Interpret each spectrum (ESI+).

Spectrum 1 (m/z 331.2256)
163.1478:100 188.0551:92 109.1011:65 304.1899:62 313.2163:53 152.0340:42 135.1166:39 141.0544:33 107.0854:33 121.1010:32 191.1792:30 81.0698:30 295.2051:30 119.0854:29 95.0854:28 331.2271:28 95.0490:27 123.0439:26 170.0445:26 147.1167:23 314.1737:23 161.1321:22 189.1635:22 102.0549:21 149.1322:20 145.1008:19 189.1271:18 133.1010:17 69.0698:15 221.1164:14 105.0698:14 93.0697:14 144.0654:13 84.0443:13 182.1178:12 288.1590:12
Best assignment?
Ion formula C21H31O3+; adduct and structure open. Retention 8.3 min.
Peak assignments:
  331.2271 = precursor
  313.2163 = C21H29O2+
  295.2051 = C21H27O+
  221.1164 = C13H17O3+
  191.1792 = C14H23+
  189.1635 = C14H21+
  189.1271 = C13H17O+
  163.1478 = C12H19+
  161.1321 = C12H17+
  149.1322 = C11H17+
  147.1167 = C11H15+
  145.1008 = C11H13+
  141.0544 = C7H9O3+
  135.1166 = C10H15+
  133.1010 = C10H13+
  123.0439 = C7H7O2+
  119.0854 = C9H11+
  109.1011 = C8H13+
  107.0854 = C8H11+
  105.0698 = C8H9+
  95.0854 = C7H11+
  95.0490 = C6H7O+
  93.0697 = C7H9+
  81.0698 = C6H9+
  69.0698 = C5H9+

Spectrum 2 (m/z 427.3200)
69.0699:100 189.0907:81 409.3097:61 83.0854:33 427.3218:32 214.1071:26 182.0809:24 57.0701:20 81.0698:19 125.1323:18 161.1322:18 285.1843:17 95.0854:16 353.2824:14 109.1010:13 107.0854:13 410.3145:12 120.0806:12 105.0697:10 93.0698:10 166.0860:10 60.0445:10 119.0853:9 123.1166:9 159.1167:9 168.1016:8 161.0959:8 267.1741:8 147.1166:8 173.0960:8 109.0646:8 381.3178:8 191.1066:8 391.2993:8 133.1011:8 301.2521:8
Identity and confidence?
The ion is best explained as C28H43O3+. Retention 8.2 min.
Peak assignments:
  427.3218 = precursor
  409.3097 = C28H41O2+
  391.2993 = C28H39O+
  353.2824 = C25H37O+
  301.2521 = C21H33O+
  285.1843 = C19H25O2+
  267.1741 = C19H23O+
  191.1066 = C12H15O2+
  189.0907 = C12H13O2+
  173.0960 = C12H13O+
  161.1322 = C12H17+
  161.0959 = C11H13O+
  159.1167 = C12H15+
  147.1166 = C11H15+
  133.1011 = C10H13+
  125.1323 = C9H17+
  123.1166 = C9H15+
  119.0853 = C9H11+
  109.1010 = C8H13+
  109.0646 = C7H9O+
  107.0854 = C8H11+
  105.0697 = C8H9+
  95.0854 = C7H11+
  93.0698 = C7H9+
  83.0854 = C6H11+
  81.0698 = C6H9+
  69.0699 = C5H9+
  57.0701 = C4H9+

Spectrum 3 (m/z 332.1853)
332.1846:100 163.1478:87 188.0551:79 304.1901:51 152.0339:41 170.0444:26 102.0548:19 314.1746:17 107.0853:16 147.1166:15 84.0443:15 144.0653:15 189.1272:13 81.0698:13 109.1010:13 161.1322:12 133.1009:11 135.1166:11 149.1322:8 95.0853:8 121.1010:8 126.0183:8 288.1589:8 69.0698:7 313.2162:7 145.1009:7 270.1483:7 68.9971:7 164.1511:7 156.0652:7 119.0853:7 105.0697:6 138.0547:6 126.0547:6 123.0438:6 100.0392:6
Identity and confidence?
Ion formula C19H26NO4+; adduct and structure open. Retention 8.4 min.
Peak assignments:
  332.1846 = precursor
  314.1746 = C19H24NO3+
  304.1901 = C18H26NO3+
  288.1589 = C17H22NO3+
  270.1483 = C17H20NO2+
  189.1272 = C13H17O+
  170.0444 = C7H8NO4+
  163.1478 = C12H19+
  161.1322 = C12H17+
  156.0652 = C7H10NO3+
  152.0339 = C7H6NO3+
  149.1322 = C11H17+
  147.1166 = C11H15+
  145.1009 = C11H13+
  144.0653 = C6H10NO3+
  138.0547 = C7H8NO2+
  135.1166 = C10H15+
  133.1009 = C10H13+
  126.0547 = C6H8NO2+
  126.0183 = C5H4NO3+
  123.0438 = C7H7O2+
  119.0853 = C9H11+
  109.1010 = C8H13+
  107.0853 = C8H11+
  105.0697 = C8H9+
  102.0548 = C4H8NO2+
  100.0392 = C4H6NO2+
  95.0853 = C7H11+
  84.0443 = C4H6NO+
  81.0698 = C6H9+
  69.0698 = C5H9+
  68.9971 = C3HO2+

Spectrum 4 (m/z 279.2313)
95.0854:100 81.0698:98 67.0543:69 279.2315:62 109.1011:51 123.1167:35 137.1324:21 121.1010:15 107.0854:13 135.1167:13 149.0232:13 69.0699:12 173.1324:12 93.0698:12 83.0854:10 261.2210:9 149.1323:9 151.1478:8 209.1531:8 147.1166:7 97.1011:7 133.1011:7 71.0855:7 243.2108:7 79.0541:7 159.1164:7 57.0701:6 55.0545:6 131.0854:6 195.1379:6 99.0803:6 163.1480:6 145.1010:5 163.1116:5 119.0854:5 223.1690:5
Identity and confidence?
Ion formula C18H31O2+; adduct and structure open. Retention 8.3 min.
Peak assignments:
  279.2315 = precursor
  261.2210 = C18H29O+
  243.2108 = C18H27+
  223.1690 = C14H23O2+
  209.1531 = C13H21O2+
  195.1379 = C12H19O2+
  163.1480 = C12H19+
  163.1116 = C11H15O+
  151.1478 = C11H19+
  149.1323 = C11H17+
  147.1166 = C11H15+
  145.1010 = C11H13+
  137.1324 = C10H17+
  135.1167 = C10H15+
  133.1011 = C10H13+
  131.0854 = C10H11+
  123.1167 = C9H15+
  119.0854 = C9H11+
  109.1011 = C8H13+
  107.0854 = C8H11+
  99.0803 = C6H11O+
  97.1011 = C7H13+
  95.0854 = C7H11+
  93.0698 = C7H9+
  83.0854 = C6H11+
  81.0698 = C6H9+
  79.0541 = C6H7+
  71.0855 = C5H11+
  69.0699 = C5H9+
  67.0543 = C5H7+
  57.0701 = C4H9+
  55.0545 = C4H7+

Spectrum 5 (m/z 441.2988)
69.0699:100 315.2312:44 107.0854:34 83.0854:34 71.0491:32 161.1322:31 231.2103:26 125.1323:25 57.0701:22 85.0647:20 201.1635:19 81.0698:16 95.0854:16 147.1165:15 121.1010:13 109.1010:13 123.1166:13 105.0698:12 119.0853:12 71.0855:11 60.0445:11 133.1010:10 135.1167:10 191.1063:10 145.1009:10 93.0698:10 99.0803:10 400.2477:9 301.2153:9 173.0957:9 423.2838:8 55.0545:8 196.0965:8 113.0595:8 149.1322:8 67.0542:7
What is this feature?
Ion formula C28H41O4+; adduct and structure open. Retention 8.2 min.
Peak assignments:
  315.2312 = C21H31O2+
  301.2153 = C20H29O2+
  231.2103 = C17H27+
  201.1635 = C15H21+
  191.1063 = C12H15O2+
  173.0957 = C12H13O+
  161.1322 = C12H17+
  149.1322 = C11H17+
  147.1165 = C11H15+
  145.1009 = C11H13+
  135.1167 = C10H15+
  133.1010 = C10H13+
  125.1323 = C9H17+
  123.1166 = C9H15+
  119.0853 = C9H11+
  113.0595 = C6H9O2+
  109.1010 = C8H13+
  107.0854 = C8H11+
  105.0698 = C8H9+
  99.0803 = C6H11O+
  95.0854 = C7H11+
  93.0698 = C7H9+
  85.0647 = C5H9O+
  83.0854 = C6H11+
  81.0698 = C6H9+
  71.0855 = C5H11+
  71.0491 = C4H7O+
  69.0699 = C5H9+
  67.0542 = C5H7+
  57.0701 = C4H9+
  55.0545 = C4H7+

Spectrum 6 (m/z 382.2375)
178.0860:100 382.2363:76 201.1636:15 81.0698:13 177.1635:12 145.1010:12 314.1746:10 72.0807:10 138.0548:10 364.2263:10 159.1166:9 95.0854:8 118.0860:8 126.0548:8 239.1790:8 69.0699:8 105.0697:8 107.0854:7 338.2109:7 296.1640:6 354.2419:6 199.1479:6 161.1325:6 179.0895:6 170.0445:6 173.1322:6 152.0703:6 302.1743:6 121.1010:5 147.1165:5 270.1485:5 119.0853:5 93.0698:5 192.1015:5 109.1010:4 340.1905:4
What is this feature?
Ion formula C24H32NO3+; adduct and structure open. Retention 8.3 min.
Peak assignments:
  382.2363 = precursor
  364.2263 = C24H30NO2+
  354.2419 = C23H32NO2+
  340.1905 = C21H26NO3+
  338.2109 = C22H28NO2+
  314.1746 = C19H24NO3+
  302.1743 = C18H24NO3+
  296.1640 = C19H22NO2+
  270.1485 = C17H20NO2+
  239.1790 = C18H23+
  201.1636 = C15H21+
  199.1479 = C15H19+
  192.1015 = C11H14NO2+
  178.0860 = C10H12NO2+
  177.1635 = C13H21+
  173.1322 = C13H17+
  161.1325 = C12H17+
  159.1166 = C12H15+
  152.0703 = C8H10NO2+
  147.1165 = C11H15+
  145.1010 = C11H13+
  138.0548 = C7H8NO2+
  126.0548 = C6H8NO2+
  119.0853 = C9H11+
  118.0860 = C5H12NO2+
  109.1010 = C8H13+
  107.0854 = C8H11+
  105.0697 = C8H9+
  95.0854 = C7H11+
  93.0698 = C7H9+
  81.0698 = C6H9+
  72.0807 = C4H10N+
  69.0699 = C5H9+

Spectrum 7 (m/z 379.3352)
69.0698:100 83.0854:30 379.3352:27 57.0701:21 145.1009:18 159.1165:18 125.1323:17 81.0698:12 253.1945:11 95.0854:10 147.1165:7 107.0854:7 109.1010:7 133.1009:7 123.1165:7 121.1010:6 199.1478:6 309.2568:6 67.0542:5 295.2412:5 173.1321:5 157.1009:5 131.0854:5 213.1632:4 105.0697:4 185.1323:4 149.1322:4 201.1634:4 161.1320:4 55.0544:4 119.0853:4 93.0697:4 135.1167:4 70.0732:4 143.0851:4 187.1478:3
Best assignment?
Ion formula C28H43+; adduct and structure open. Class: Steroids and steroid derivatives. Retention 8.3 min.
Structure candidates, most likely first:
  Ergosterol, CC(C)C(C)C=CC(C)C1CCC2C3=CC=C4CC(O)CCC4(C)C3CCC21C as [M+H-H2O]+, p=26%
  CC(C)C(C)C=CC(C)C1CCC2C3C(O)C=C4CC(O)CCC4(C)C3CCC12C as [M+H-2H2O]+, p=8%
  CC1=C(C=CC2=CCCC3(C)C2CCC3C(C)C=CC(C)C(C)C)CC(O)CC1 as [M+H-H2O]+, p=4%
  ergosta-7,22-diene-3beta,6beta-diol, CC(C)C(C)C=CC(C)C1CCC2C3=CC(O)C4CC(O)CCC4(C)C3CCC21C as [M+H-2H2O]+, p=3%
  not listed, p=59%
Peak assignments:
  379.3352 = precursor
  309.2568 = C23H33+
  295.2412 = C22H31+
  253.1945 = C19H25+
  213.1632 = C16H21+
  201.1634 = C15H21+
  199.1478 = C15H19+
  185.1323 = C14H17+
  173.1321 = C13H17+
  161.1320 = C12H17+
  159.1165 = C12H15+
  157.1009 = C12H13+
  149.1322 = C11H17+
  147.1165 = C11H15+
  145.1009 = C11H13+
  133.1009 = C10H13+
  131.0854 = C10H11+
  125.1323 = C9H17+
  123.1165 = C9H15+
  109.1010 = C8H13+
  107.0854 = C8H11+
  105.0697 = C8H9+
  95.0854 = C7H11+
  83.0854 = C6H11+
  81.0698 = C6H9+
  69.0698 = C5H9+
  67.0542 = C5H7+
  57.0701 = C4H9+
  55.0544 = C4H7+

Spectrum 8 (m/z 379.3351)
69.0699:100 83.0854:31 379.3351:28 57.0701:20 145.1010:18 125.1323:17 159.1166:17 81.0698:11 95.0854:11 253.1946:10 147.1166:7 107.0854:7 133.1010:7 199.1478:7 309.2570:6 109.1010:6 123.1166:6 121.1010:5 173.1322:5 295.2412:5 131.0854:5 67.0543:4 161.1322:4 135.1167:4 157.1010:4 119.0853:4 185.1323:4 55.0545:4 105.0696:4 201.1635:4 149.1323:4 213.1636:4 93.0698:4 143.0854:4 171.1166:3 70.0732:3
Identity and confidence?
Ion formula C28H43+; adduct and structure open. Class: Steroids and steroid derivatives. Retention 8.2 min.
Structure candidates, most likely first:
  Ergosterol, CC(C)C(C)C=CC(C)C1CCC2C3=CC=C4CC(O)CCC4(C)C3CCC21C as [M+H-H2O]+, p=26%
  CC(C)C(C)C=CC(C)C1CCC2C3C(O)C=C4CC(O)CCC4(C)C3CCC12C as [M+H-2H2O]+, p=8%
  CC1=C(C=CC2=CCCC3(C)C2CCC3C(C)C=CC(C)C(C)C)CC(O)CC1 as [M+H-H2O]+, p=4%
  ergosta-7,22-diene-3beta,6beta-diol, CC(C)C(C)C=CC(C)C1CCC2C3=CC(O)C4CC(O)CCC4(C)C3CCC21C as [M+H-2H2O]+, p=3%
  not listed, p=59%
Peak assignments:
  379.3351 = precursor
  309.2570 = C23H33+
  295.2412 = C22H31+
  253.1946 = C19H25+
  199.1478 = C15H19+
  185.1323 = C14H17+
  173.1322 = C13H17+
  161.1322 = C12H17+
  159.1166 = C12H15+
  157.1010 = C12H13+
  147.1166 = C11H15+
  145.1010 = C11H13+
  135.1167 = C10H15+
  133.1010 = C10H13+
  131.0854 = C10H11+
  125.1323 = C9H17+
  123.1166 = C9H15+
  119.0853 = C9H11+
  109.1010 = C8H13+
  107.0854 = C8H11+
  95.0854 = C7H11+
  83.0854 = C6H11+
  81.0698 = C6H9+
  69.0699 = C5H9+
  67.0543 = C5H7+
  57.0701 = C4H9+
  55.0545 = C4H7+

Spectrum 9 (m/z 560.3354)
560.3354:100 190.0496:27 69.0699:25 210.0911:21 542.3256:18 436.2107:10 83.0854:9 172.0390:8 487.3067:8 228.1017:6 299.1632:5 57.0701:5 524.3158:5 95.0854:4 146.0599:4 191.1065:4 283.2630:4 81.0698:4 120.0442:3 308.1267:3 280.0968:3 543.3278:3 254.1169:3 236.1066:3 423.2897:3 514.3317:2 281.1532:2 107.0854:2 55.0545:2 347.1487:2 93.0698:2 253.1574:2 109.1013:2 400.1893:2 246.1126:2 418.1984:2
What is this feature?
Ion formula probably C35H46NO5+. Retention 8.2 min.
Peak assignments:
  560.3354 = precursor
  542.3256 = C35H44NO4+
  524.3158 = C35H42NO3+
  514.3317 = C34H44NO3+
  487.3067 = C32H41NO3+•
  436.2107 = C26H30NO5+
  423.2897 = C28H39O3+
  400.1893 = C26H26NO3+
  308.1267 = C19H18NO3+
  299.1632 = C19H23O3+
  283.2630 = C18H35O2+
  281.1532 = C19H21O2+
  280.0968 = C17H14NO3+
  254.1169 = C16H16NO2+
  253.1574 = C18H21O+
  246.1126 = C14H16NO3+
  236.1066 = C16H14NO+
  228.1017 = C14H14NO2+
  210.0911 = C14H12NO+
  191.1065 = C12H15O2+
  190.0496 = C10H8NO3+
  172.0390 = C10H6NO2+
  146.0599 = C9H8NO+
  120.0442 = C7H6NO+
  109.1013 = C8H13+
  107.0854 = C8H11+
  95.0854 = C7H11+
  93.0698 = C7H9+
  83.0854 = C6H11+
  81.0698 = C6H9+
  69.0699 = C5H9+
  57.0701 = C4H9+
  55.0545 = C4H7+

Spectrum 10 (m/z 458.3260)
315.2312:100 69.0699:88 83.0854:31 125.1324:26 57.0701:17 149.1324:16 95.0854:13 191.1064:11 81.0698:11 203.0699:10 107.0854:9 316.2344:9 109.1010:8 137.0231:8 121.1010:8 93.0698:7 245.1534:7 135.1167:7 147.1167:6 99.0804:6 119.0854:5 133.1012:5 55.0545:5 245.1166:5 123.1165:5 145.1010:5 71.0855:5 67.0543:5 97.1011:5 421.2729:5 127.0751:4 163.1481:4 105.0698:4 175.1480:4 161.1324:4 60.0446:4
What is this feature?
Likely formula C28H40O4 ([M+NH4]+, ion C28H44NO4+). Retention 8.2 min.
Structure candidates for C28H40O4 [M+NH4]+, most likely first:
  Jiangxienone, CC(C)C(C)C=CC(C)C1CCC2C(=CC(=O)OC3(C)CCC=CC3=O)C(=O)CCC21C, p=11%
  not listed, p=89%
Peak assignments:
  315.2312 = C21H31O2+
  245.1534 = C16H21O2+
  245.1166 = C15H17O3+
  203.0699 = C12H11O3+
  191.1064 = C12H15O2+
  175.1480 = C13H19+
  163.1481 = C12H19+
  161.1324 = C12H17+
  149.1324 = C11H17+
  147.1167 = C11H15+
  145.1010 = C11H13+
  137.0231 = C7H5O3+
  135.1167 = C10H15+
  133.1012 = C10H13+
  127.0751 = C7H11O2+
  125.1324 = C9H17+
  123.1165 = C9H15+
  119.0854 = C9H11+
  109.1010 = C8H13+
  107.0854 = C8H11+
  105.0698 = C8H9+
  99.0804 = C6H11O+
  97.1011 = C7H13+
  95.0854 = C7H11+
  93.0698 = C7H9+
  83.0854 = C6H11+
  81.0698 = C6H9+
  71.0855 = C5H11+
  69.0699 = C5H9+
  67.0543 = C5H7+
  57.0701 = C4H9+
  55.0545 = C4H7+

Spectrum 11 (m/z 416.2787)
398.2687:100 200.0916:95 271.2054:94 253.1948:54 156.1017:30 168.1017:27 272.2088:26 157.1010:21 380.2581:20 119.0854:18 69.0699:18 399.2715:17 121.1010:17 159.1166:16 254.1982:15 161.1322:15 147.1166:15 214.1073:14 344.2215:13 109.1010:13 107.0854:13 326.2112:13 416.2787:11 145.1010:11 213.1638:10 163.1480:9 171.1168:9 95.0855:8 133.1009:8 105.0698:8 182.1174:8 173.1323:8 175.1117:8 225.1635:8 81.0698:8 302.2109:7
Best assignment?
Likely formula C25H37NO4 ([M+H]+, ion C25H38NO4+). Retention 8.2 min.
Structure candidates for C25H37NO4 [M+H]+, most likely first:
  CC1CC(C)C2C(C=CC(C3(C)OC3C)C2C(=O)C2=C(O)C(C(C)C)N(C)C2=O)C1, p=35%
  not listed, p=65%
Peak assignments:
  416.2787 = precursor
  398.2687 = C25H36NO3+
  380.2581 = C25H34NO2+
  344.2215 = C21H30NO3+
  326.2112 = C21H28NO2+
  302.2109 = C19H28NO2+
  271.2054 = C19H27O+
  253.1948 = C19H25+
  225.1635 = C17H21+
  214.1073 = C10H16NO4+
  213.1638 = C16H21+
  200.0916 = C9H14NO4+
  182.1174 = C10H16NO2+
  175.1117 = C12H15O+
  173.1323 = C13H17+
  171.1168 = C13H15+
  168.1017 = C9H14NO2+
  163.1480 = C12H19+
  161.1322 = C12H17+
  159.1166 = C12H15+
  157.1010 = C12H13+
  156.1017 = C8H14NO2+
  147.1166 = C11H15+
  145.1010 = C11H13+
  133.1009 = C10H13+
  119.0854 = C9H11+
  109.1010 = C8H13+
  107.0854 = C8H11+
  105.0698 = C8H9+
  95.0855 = C7H11+
  81.0698 = C6H9+
  69.0699 = C5H9+

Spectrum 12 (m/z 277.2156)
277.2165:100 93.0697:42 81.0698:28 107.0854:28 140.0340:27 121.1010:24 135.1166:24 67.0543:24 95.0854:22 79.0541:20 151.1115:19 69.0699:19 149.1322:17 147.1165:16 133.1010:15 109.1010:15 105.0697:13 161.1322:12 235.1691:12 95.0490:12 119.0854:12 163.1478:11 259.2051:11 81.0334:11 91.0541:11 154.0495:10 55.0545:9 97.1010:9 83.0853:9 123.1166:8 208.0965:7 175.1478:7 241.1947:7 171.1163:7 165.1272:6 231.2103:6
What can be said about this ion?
Ion formula C18H29O2+; adduct and structure open. Retention 8.4 min.
Peak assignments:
  277.2165 = precursor
  259.2051 = C18H27O+
  241.1947 = C18H25+
  235.1691 = C15H23O2+
  231.2103 = C17H27+
  175.1478 = C13H19+
  165.1272 = C11H17O+
  163.1478 = C12H19+
  161.1322 = C12H17+
  151.1115 = C10H15O+
  149.1322 = C11H17+
  147.1165 = C11H15+
  135.1166 = C10H15+
  133.1010 = C10H13+
  123.1166 = C9H15+
  119.0854 = C9H11+
  109.1010 = C8H13+
  107.0854 = C8H11+
  105.0697 = C8H9+
  97.1010 = C7H13+
  95.0854 = C7H11+
  95.0490 = C6H7O+
  93.0697 = C7H9+
  91.0541 = C7H7+
  83.0853 = C6H11+
  81.0698 = C6H9+
  81.0334 = C5H5O+
  79.0541 = C6H7+
  69.0699 = C5H9+
  67.0543 = C5H7+
  55.0545 = C4H7+

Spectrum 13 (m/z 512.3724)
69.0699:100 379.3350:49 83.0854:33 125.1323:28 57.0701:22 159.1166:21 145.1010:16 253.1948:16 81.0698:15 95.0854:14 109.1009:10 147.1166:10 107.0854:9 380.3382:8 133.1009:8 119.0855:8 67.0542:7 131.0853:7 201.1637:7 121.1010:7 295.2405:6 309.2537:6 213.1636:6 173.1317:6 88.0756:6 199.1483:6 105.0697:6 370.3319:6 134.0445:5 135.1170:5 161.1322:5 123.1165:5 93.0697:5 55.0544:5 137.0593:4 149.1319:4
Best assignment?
Ion formula probably C32H50NO4+. Retention 8.2 min.
Peak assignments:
  379.3350 = C28H43+
  370.3319 = C22H44NO3+
  253.1948 = C19H25+
  213.1636 = C16H21+
  201.1637 = C15H21+
  199.1483 = C15H19+
  173.1317 = C13H17+
  161.1322 = C12H17+
  159.1166 = C12H15+
  149.1319 = C11H17+
  147.1166 = C11H15+
  145.1010 = C11H13+
  137.0593 = C8H9O2+
  135.1170 = C10H15+
  134.0445 = C4H8NO4+
  133.1009 = C10H13+
  131.0853 = C10H11+
  125.1323 = C9H17+
  123.1165 = C9H15+
  119.0855 = C9H11+
  109.1009 = C8H13+
  107.0854 = C8H11+
  105.0697 = C8H9+
  95.0854 = C7H11+
  93.0697 = C7H9+
  88.0756 = C4H10NO+
  83.0854 = C6H11+
  81.0698 = C6H9+
  69.0699 = C5H9+
  67.0542 = C5H7+
  57.0701 = C4H9+
  55.0544 = C4H7+

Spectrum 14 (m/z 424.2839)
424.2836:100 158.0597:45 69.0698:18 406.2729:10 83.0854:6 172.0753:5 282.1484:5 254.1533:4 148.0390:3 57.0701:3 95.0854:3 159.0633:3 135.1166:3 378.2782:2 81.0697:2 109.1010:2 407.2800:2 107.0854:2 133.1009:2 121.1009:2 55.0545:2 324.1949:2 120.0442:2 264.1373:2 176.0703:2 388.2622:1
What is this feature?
Ion formula C27H38NO3+; adduct and structure open. Retention 8.4 min.
Peak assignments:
  424.2836 = precursor
  406.2729 = C27H36NO2+
  378.2782 = C26H36NO+
  282.1484 = C18H20NO2+
  254.1533 = C17H20NO+
  172.0753 = C11H10NO+
  158.0597 = C10H8NO+
  148.0390 = C8H6NO2+
  135.1166 = C10H15+
  109.1010 = C8H13+
  107.0854 = C8H11+
  95.0854 = C7H11+
  83.0854 = C6H11+
  81.0697 = C6H9+
  69.0698 = C5H9+
  57.0701 = C4H9+

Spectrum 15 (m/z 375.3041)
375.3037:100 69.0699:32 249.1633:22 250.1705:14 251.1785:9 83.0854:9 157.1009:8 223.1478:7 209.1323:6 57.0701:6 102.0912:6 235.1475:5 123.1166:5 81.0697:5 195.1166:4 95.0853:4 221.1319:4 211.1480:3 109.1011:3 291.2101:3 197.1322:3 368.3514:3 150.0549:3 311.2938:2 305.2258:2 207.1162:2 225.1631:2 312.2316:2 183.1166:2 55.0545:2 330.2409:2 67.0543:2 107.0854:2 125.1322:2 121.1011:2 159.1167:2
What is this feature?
Ion formula C28H39+; adduct and structure open. Retention 8.4 min.
Peak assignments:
  375.3037 = precursor
  305.2258 = C23H29+
  291.2101 = C22H27+
  251.1785 = C19H23+
  250.1705 = C19H22+•
  249.1633 = C19H21+
  235.1475 = C18H19+
  225.1631 = C17H21+
  223.1478 = C17H19+
  221.1319 = C17H17+
  211.1480 = C16H19+
  209.1323 = C16H17+
  207.1162 = C16H15+
  197.1322 = C15H17+
  195.1166 = C15H15+
  183.1166 = C14H15+
  159.1167 = C12H15+
  157.1009 = C12H13+
  125.1322 = C9H17+
  123.1166 = C9H15+
  109.1011 = C8H13+
  107.0854 = C8H11+
  95.0853 = C7H11+
  83.0854 = C6H11+
  81.0697 = C6H9+
  69.0699 = C5H9+
  67.0543 = C5H7+
  57.0701 = C4H9+
  55.0545 = C4H7+

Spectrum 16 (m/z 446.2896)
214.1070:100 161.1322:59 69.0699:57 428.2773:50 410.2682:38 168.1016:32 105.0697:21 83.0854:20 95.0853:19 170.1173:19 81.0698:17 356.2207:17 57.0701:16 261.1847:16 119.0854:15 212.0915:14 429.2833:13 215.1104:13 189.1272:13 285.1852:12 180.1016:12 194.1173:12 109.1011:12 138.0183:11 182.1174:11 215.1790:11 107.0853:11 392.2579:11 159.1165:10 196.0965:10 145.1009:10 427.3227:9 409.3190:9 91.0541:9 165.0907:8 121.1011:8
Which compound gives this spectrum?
Ion formula C26H40NO5+; adduct and structure open. Retention 8.4 min.
Peak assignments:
  410.2682 = C26H36NO3+
  392.2579 = C26H34NO2+
  356.2207 = C22H30NO3+
  285.1852 = C19H25O2+
  261.1847 = C17H25O2+
  215.1790 = C16H23+
  214.1070 = C10H16NO4+
  212.0915 = C10H14NO4+
  196.0965 = C10H14NO3+
  194.1173 = C11H16NO2+
  189.1272 = C13H17O+
  182.1174 = C10H16NO2+
  180.1016 = C10H14NO2+
  170.1173 = C9H16NO2+
  168.1016 = C9H14NO2+
  165.0907 = C10H13O2+
  161.1322 = C12H17+
  159.1165 = C12H15+
  145.1009 = C11H13+
  138.0183 = C6H4NO3+
  119.0854 = C9H11+
  109.1011 = C8H13+
  107.0853 = C8H11+
  105.0697 = C8H9+
  95.0853 = C7H11+
  91.0541 = C7H7+
  83.0854 = C6H11+
  81.0698 = C6H9+
  69.0699 = C5H9+
  57.0701 = C4H9+

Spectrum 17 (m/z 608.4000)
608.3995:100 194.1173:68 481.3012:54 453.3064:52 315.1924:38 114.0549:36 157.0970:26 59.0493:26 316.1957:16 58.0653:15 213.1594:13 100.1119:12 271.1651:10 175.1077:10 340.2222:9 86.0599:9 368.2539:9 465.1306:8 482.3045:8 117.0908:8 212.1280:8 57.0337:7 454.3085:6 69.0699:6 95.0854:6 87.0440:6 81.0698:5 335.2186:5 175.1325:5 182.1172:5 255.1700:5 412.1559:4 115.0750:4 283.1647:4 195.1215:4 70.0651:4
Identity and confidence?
Likely formula C31H53N5O7 ([M+H]+, ion C31H54N5O7+). Class: Peptidomimetics. Retention 8.3 min.
Structure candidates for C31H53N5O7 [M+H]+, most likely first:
  CCC(C)C1NC(=O)C2CCCN2C(=O)C(C(C)CC)OC(=O)CCNC(=O)C(C)N(C)C(=O)C(C(C)CC)N(C)C1=O, p=7%
  CCC(C)C1N=C(O)C2CCCN2C(=O)C(CC(C)C)OC(=O)CCN=C(O)C(C)N(C)C(=O)C(C(C)CC)N(C)C1=O, p=6%
  not listed, p=87%
Peak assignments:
  608.3995 = precursor
  481.3012 = C24H41N4O6+
  453.3064 = C23H41N4O5+
  368.2539 = C19H34N3O4+
  340.2222 = C17H30N3O4+
  283.1647 = C14H23N2O4+
  271.1651 = C13H23N2O4+
  255.1700 = C13H23N2O3+
  213.1594 = C11H21N2O2+
  212.1280 = C11H18NO3+
  194.1173 = C11H16NO2+
  182.1172 = C10H16NO2+
  175.1325 = C9H19O3+
  175.1077 = C7H15N2O3+
  157.0970 = C7H13N2O2+
  117.0908 = C6H13O2+
  115.0750 = C6H11O2+
  114.0549 = C5H8NO2+
  100.1119 = C6H14N+
  95.0854 = C7H11+
  87.0440 = C4H7O2+
  86.0599 = C4H8NO+
  81.0698 = C6H9+
  70.0651 = C4H8N+
  69.0699 = C5H9+
  59.0493 = C3H7O+
  58.0653 = C3H8N+
  57.0337 = C3H5O+

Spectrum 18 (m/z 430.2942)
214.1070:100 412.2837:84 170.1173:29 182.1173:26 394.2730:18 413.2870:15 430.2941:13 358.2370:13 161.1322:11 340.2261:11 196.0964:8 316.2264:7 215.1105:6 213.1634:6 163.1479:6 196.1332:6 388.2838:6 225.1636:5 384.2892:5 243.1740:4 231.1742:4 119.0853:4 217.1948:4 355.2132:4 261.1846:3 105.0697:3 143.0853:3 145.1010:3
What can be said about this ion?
Level 2: C26H39NO4 | [M+H]+ | c1(C(=O)C2C3C(C)CC(C)CC3C=CC2C2(C)OC2C)c(O)c(C(C)CC)n(C)c1O. Retention 8.3 min.
Peak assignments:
  430.2941 = precursor
  412.2837 = C26H38NO3+
  394.2730 = C26H36NO2+
  388.2838 = C24H38NO3+
  384.2892 = C25H38NO2+
  358.2370 = C22H32NO3+ (piece *C1C=CC2CC(C)CC(C)C2C1C(=O)c1c(O)c(C(C)CC)n(C)c1O)
  340.2261 = C22H30NO2+
  316.2264 = C20H30NO2+
  261.1846 = C17H25O2+ (piece *C(=O)C1C2C(C)CC(C)CC2C=CC1C1(C)OC1C)
  243.1740 = C17H23O+
  231.1742 = C16H23O+
  225.1636 = C17H21+
  217.1948 = C16H25+
  214.1070 = C10H16NO4+
  213.1634 = C16H21+
  196.1332 = C11H18NO2+
  196.0964 = C10H14NO3+ (piece *C(=O)c1c(O)c(C(C)CC)n(C)c1O)
  182.1173 = C10H16NO2+
  170.1173 = C9H16NO2+ (piece *c1c(O)c(C(C)CC)n(C)c1O)
  163.1479 = C12H19+
  161.1322 = C12H17+
  145.1010 = C11H13+
  143.0853 = C11H11+
  119.0853 = C9H11+
  105.0697 = C8H9+

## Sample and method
Organism or sample type: Alternaria
MS platform: Q Exactive
Study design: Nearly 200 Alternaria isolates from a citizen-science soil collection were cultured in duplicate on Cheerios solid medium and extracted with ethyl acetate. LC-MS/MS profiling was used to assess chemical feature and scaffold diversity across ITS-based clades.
Run details: method: C18 reverse phase, positive ESI, Q Exactive; extract: ethyl acetate; material: fungal culture extract; time: 3 weeks
Title: Chemical and Genetic Fungal Diversity
Tags: LCMS, ALTERNARIA
